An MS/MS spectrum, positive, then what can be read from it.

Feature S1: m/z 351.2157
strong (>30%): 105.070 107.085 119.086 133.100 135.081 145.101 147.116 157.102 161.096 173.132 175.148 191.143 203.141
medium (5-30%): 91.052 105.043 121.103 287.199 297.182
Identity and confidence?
Composition C20H31O5+; not identified further. (p = 0.98). Observed at 2.6 min.
Ranked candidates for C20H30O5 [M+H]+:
- CC1=CCC2C(C)(OC=O)CCCC2(C)C12CCC(C)(CC(=O)O)O2 6%
- CC1C2=CC(=O)OC2(O)CC2C1C(O)CC1C(C)(CO)CCCC21C 6%
- none of these 88%

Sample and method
Mass spectrometer: Maxis II HD Bruker q-TOF
Study design: A library of pure natural product standards isolated from various species was analyzed by untargeted LC-MS/MS in positive ion mode to build spectral libraries. of 96-well plates were pooled by column, and blank runs are included.
Sample metadata: run type: standard
Study: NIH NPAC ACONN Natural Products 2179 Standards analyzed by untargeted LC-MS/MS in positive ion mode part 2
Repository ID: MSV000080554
